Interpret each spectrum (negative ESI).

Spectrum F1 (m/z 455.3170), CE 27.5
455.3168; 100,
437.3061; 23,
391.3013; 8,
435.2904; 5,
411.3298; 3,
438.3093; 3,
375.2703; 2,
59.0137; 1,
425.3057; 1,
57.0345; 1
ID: Composition C29H43O4-; not identified further. (p = 1.00).
Peak formulas, by exact mass: 59.0137 C2H3O2-; 375.2703 C27H35O- (loss of C2H8O3); 391.3013 C28H39O- (loss of CH2O2 + H2O); 437.3061 C29H41O3- (loss of H2O); 455.3168 C29H43O4- precursor

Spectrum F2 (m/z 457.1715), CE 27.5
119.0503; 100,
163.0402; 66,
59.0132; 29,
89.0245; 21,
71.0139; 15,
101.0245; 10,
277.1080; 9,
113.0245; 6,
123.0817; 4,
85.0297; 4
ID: Ion C21H29O11-, likely [M-H]- of C21H30O11; structure open. (p = 0.91).
Peak formulas, by exact mass: 59.0132 C2H3O2-; 71.0139 C3H3O2-; 89.0245 C3H5O3-; 101.0245 C4H5O3-; 113.0245 C5H5O3-; 119.0503 C8H7O-; 163.0402 C9H7O3-; 277.1080 C15H17O5-

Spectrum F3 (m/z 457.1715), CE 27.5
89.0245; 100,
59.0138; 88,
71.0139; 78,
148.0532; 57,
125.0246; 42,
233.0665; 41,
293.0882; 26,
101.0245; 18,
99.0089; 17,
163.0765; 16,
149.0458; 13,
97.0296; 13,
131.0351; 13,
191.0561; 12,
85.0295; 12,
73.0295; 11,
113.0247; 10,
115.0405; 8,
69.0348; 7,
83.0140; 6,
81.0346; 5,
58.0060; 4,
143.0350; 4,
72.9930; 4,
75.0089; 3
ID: Ion C21H29O11-, likely [M-H]- of C21H30O11; structure open. Class: Organooxygen compounds. (p = 1.00).
Possible structures for C21H30O11 [M-H]- (probability): 2-Methoxy-4-allylphenyl 6-O-apio-furanosyl-glucopyranoside, C=CCc1ccc(OC2OC(COC3OCC(O)(CO)C3O)C(O)C(O)C2O)c(OC)c1, p=0.46; Gein, C=CCc1ccc(OC2OC(COC3OCC(O)C(O)C3O)C(O)C(O)C2O)c(OC)c1, p=0.05; other, p=0.49
Peak formulas, by exact mass: 59.0138 C2H3O2-; 69.0348 C4H5O-; 71.0139 C3H3O2-; 73.0295 C3H5O2-; 81.0346 C5H5O-; 83.0140 C4H3O2-; 85.0295 C4H5O2-; 89.0245 C3H5O3-; 97.0296 C5H5O2-; 99.0089 C4H3O3-; 101.0245 C4H5O3-; 113.0247 C5H5O3-; 115.0405 C5H7O3-; 125.0246 C6H5O3-; 131.0351 C5H7O4-; 148.0532 C9H8O2-•; 149.0458 C5H9O5-; 163.0765 C10H11O2-; 191.0561 C7H11O6-; 233.0665 C9H13O7-; 293.0882 C11H17O9-

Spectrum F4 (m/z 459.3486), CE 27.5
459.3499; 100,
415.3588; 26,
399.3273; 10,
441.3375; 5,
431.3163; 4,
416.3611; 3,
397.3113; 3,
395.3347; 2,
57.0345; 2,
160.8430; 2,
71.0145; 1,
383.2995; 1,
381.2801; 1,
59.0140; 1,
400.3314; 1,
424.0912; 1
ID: Composition C29H47O4-; not identified further. (p = 1.00).
Peak formulas, by exact mass: 57.0345 C3H5O-; 59.0140 C2H3O2-; 71.0145 C3H3O2-; 381.2801 C26H37O2- (loss of C3H10O2); 397.3113 C27H41O2- (loss of C2H6O2); 399.3273 C27H43O2- (loss of C2H4O2); 415.3588 C28H47O2- (loss of CO2); 441.3375 C29H45O3- (loss of H2O); 459.3499 C29H47O4- precursor

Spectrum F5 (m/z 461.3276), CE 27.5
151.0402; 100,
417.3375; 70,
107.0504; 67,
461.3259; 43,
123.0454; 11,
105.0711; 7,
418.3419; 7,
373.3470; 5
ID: Ion C28H45O5-, likely [M-H]- of C28H46O5; structure open. (p = 0.97).
Peak formulas, by exact mass: 105.0711 C8H9-; 107.0504 C7H7O-; 123.0454 C7H7O2-; 151.0402 C8H7O3-; 417.3375 C27H45O3- (loss of CO2); 461.3259 C28H45O5- precursor

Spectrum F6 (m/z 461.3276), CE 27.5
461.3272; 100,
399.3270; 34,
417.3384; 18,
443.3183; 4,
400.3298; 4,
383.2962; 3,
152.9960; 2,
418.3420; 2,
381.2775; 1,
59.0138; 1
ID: Ion C28H45O5-, likely [M-H]- of C28H46O5; structure open. (p = 0.98).
Peak formulas, by exact mass: 383.2962 C26H39O2- (loss of C2H6O3); 399.3270 C27H43O2- (loss of CH2O3); 417.3384 C27H45O3- (loss of CO2); 443.3183 C28H43O4- (loss of H2O); 461.3272 C28H45O5- precursor

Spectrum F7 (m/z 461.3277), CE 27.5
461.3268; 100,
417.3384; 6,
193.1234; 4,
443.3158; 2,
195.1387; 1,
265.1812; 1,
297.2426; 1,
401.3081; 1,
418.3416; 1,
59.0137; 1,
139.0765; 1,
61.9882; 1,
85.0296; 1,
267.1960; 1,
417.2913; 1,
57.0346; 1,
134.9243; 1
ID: Composition C28H45O5-; not identified further. (p = 0.99).
Peak formulas, by exact mass: 57.0346 C3H5O-; 59.0137 C2H3O2-; 85.0296 C4H5O2-; 139.0765 C8H11O2-; 193.1234 C12H17O2-; 195.1387 C12H19O2-; 265.1812 C16H25O3-; 401.3081 C26H41O3- (loss of C2H4O2); 417.3384 C27H45O3- (loss of CO2); 461.3268 C28H45O5- precursor

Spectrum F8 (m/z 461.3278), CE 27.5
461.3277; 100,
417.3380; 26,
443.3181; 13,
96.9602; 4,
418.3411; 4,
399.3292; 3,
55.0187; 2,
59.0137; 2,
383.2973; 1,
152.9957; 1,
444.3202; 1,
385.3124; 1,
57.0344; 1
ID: Ion C28H45O5-, likely [M-H]- of C28H46O5; structure open. (p = 0.95).
Peak formulas, by exact mass: 55.0187 C3H3O-; 59.0137 C2H3O2-; 383.2973 C26H39O2- (loss of C2H6O3); 417.3380 C27H45O3- (loss of CO2); 443.3181 C28H43O4- (loss of H2O); 461.3277 C28H45O5- precursor

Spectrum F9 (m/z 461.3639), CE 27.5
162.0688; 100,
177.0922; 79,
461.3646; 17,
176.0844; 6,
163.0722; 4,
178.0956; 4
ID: Ion C29H49O4-, likely [M-H]- of C29H50O4; structure open. Class: Prenol lipids. (p = 0.98).
Possible structures for C29H50O4 [M-H]- (probability): CC1=C(C)C(=O)C(CCC(C)(O)CCCC(C)CCCC(C)CCCC(C)CO)=C(C)C1=O, p=0.14; CC1=C(C)C(=O)C(CCC(C)(O)CCCC(C)CCCC(C)CCCC(C)(C)O)=C(C)C1=O, p=0.10; other, p=0.76
Peak formulas, by exact mass: 162.0688 C10H10O2-•; 177.0922 C11H13O2-; 461.3646 C29H49O4- precursor

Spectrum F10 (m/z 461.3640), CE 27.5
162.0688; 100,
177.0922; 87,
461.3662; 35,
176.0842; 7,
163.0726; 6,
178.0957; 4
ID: Ion C29H49O4-, likely [M-H]- of C29H50O4; structure open. Class: Prenol lipids. (p = 0.98).
Possible structures for C29H50O4 [M-H]- (probability): CC1=C(C)C(=O)C(CCC(C)(O)CCCC(C)CCCC(C)CCCC(C)CO)=C(C)C1=O, p=0.14; CC1=C(C)C(=O)C(CCC(C)(O)CCCC(C)CCCC(C)CCCC(C)(C)O)=C(C)C1=O, p=0.10; other, p=0.76
Peak formulas, by exact mass: 162.0688 C10H10O2-•; 177.0922 C11H13O2-; 461.3662 C29H49O4- precursor

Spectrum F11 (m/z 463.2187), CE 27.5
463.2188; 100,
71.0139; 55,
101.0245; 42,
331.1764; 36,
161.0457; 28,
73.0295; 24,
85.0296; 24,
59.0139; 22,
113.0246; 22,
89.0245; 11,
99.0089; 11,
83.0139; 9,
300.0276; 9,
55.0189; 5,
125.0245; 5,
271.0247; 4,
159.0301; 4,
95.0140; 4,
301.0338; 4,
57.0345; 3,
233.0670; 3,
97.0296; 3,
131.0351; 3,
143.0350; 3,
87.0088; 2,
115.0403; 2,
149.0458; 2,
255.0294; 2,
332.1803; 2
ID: Ion C21H35O11-, likely [M-H]- of C21H36O11; structure open. Class: Prenol lipids. (p = 0.97).
Peak formulas, by exact mass: 55.0189 C3H3O-; 57.0345 C3H5O-; 59.0139 C2H3O2-; 71.0139 C3H3O2-; 73.0295 C3H5O2-; 83.0139 C4H3O2-; 85.0296 C4H5O2-; 87.0088 C3H3O3-; 89.0245 C3H5O3-; 95.0140 C5H3O2-; 97.0296 C5H5O2-; 99.0089 C4H3O3-; 101.0245 C4H5O3-; 113.0246 C5H5O3-; 125.0245 C6H5O3-; 131.0351 C5H7O4-; 143.0350 C6H7O4-; 159.0301 C6H7O5-; 161.0457 C6H9O5-; 233.0670 C9H13O7-; 331.1764 C16H27O7-; 463.2188 C21H35O11- precursor

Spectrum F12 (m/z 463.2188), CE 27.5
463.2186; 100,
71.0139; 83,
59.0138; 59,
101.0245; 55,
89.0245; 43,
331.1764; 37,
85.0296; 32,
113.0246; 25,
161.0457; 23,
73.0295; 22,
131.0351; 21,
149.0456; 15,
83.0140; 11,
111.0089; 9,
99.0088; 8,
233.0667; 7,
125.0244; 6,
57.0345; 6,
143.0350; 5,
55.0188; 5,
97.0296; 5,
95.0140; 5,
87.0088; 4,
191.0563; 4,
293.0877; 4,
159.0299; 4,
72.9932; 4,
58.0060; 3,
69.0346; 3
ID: Composition C21H35O11-; not identified further. Class: Prenol lipids. (p = 1.00).
Peak formulas, by exact mass: 55.0188 C3H3O-; 57.0345 C3H5O-; 59.0138 C2H3O2-; 71.0139 C3H3O2-; 72.9932 C2HO3-; 73.0295 C3H5O2-; 83.0140 C4H3O2-; 85.0296 C4H5O2-; 87.0088 C3H3O3-; 89.0245 C3H5O3-; 95.0140 C5H3O2-; 97.0296 C5H5O2-; 99.0088 C4H3O3-; 101.0245 C4H5O3-; 111.0089 C5H3O3-; 113.0246 C5H5O3-; 125.0244 C6H5O3-; 131.0351 C5H7O4-; 143.0350 C6H7O4-; 149.0456 C5H9O5-; 159.0299 C6H7O5-; 161.0457 C6H9O5-; 191.0563 C7H11O6-; 233.0667 C9H13O7-; 293.0877 C11H17O9-; 331.1764 C16H27O7-; 463.2186 C21H35O11- precursor

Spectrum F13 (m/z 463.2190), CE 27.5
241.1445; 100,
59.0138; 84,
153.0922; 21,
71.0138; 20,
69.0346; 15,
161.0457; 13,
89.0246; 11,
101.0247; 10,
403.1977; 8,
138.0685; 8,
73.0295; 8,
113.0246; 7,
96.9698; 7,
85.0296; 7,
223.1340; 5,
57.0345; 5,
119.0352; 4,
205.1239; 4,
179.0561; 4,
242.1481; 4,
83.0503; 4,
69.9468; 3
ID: Ion C21H35O11-, likely [M+CH3COO]- of C19H32O9; structure open. (p = 0.95).
Peak formulas, by exact mass: 57.0345 C3H5O-; 59.0138 C2H3O2-; 69.0346 C4H5O-; 71.0138 C3H3O2-; 73.0295 C3H5O2-; 85.0296 C4H5O2-; 89.0246 C3H5O3-; 101.0247 C4H5O3-; 113.0246 C5H5O3-; 119.0352 C4H7O4-; 153.0922 C9H13O2-; 161.0457 C6H9O5-; 205.1239 C13H17O2-; 223.1340 C13H19O3-; 241.1445 C13H21O4-; 403.1977 C19H31O9- (loss of C2H4O2)

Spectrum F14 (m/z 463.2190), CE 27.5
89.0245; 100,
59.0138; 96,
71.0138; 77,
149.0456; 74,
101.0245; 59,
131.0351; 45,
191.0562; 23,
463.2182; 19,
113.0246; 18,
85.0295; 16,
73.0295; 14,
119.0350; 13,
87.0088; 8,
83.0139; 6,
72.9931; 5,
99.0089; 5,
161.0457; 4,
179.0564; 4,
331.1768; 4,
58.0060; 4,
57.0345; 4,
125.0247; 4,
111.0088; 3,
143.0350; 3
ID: Ion C21H35O11-, likely [M-H]- of C21H36O11; structure open. Class: Prenol lipids. (p = 0.97).
Peak formulas, by exact mass: 59.0138 C2H3O2-; 71.0138 C3H3O2-; 72.9931 C2HO3-; 73.0295 C3H5O2-; 83.0139 C4H3O2-; 85.0295 C4H5O2-; 87.0088 C3H3O3-; 89.0245 C3H5O3-; 99.0089 C4H3O3-; 101.0245 C4H5O3-; 113.0246 C5H5O3-; 119.0350 C4H7O4-; 131.0351 C5H7O4-; 149.0456 C5H9O5-; 161.0457 C6H9O5-; 179.0564 C6H11O6-; 191.0562 C7H11O6-; 331.1768 C16H27O7-; 463.2182 C21H35O11- precursor

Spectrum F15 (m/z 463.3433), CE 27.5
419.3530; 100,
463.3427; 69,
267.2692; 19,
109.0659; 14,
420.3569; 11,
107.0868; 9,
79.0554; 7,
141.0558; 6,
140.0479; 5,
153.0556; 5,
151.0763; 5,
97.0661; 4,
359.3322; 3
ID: Ion C28H47O5-, likely [M-H]- of C28H48O5; structure open. (p = 0.80).
Peak formulas, by exact mass: 79.0554 C6H7-; 107.0868 C8H11-; 109.0659 C7H9O-; 141.0558 C7H9O3-; 151.0763 C9H11O2-; 153.0556 C8H9O3-; 267.2692 C18H35O-; 419.3530 C27H47O3- (loss of CO2); 463.3427 C28H47O5- precursor

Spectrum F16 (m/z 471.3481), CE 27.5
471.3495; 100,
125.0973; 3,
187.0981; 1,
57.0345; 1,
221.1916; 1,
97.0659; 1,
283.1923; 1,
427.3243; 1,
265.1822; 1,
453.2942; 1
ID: Composition C30H47O4-; not identified further. (p = 1.00).
Peak formulas, by exact mass: 57.0345 C3H5O-; 97.0659 C6H9O-; 125.0973 C8H13O-; 187.0981 C9H15O4-; 221.1916 C15H25O-; 265.1822 C16H25O3-; 283.1923 C16H27O4-; 471.3495 C30H47O4- precursor

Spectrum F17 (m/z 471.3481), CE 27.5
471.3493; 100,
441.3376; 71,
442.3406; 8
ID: Composition C30H47O4-; not identified further. (p = 1.00).
Peak formulas, by exact mass: 441.3376 C29H45O3- (loss of CH2O); 471.3493 C30H47O4- precursor

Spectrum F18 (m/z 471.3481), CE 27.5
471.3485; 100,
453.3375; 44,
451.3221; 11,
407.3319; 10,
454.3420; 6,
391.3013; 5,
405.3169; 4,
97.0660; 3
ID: Composition C30H47O4-; not identified further. Class: Prenol lipids. (p = 1.00).
Peak formulas, by exact mass: 97.0660 C6H9O-; 391.3013 C28H39O- (loss of C2H8O3); 405.3169 C29H41O- (loss of CH6O3); 407.3319 C29H43O- (loss of CH2O2 + H2O); 453.3375 C30H45O3- (loss of H2O); 471.3485 C30H47O4- precursor

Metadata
Organism listed for the study: Ilex latifolia
Acquired on: Q Exactive
Data set: Reference metabolome of Ilex latifolia, several tissues, redundant spectra removed
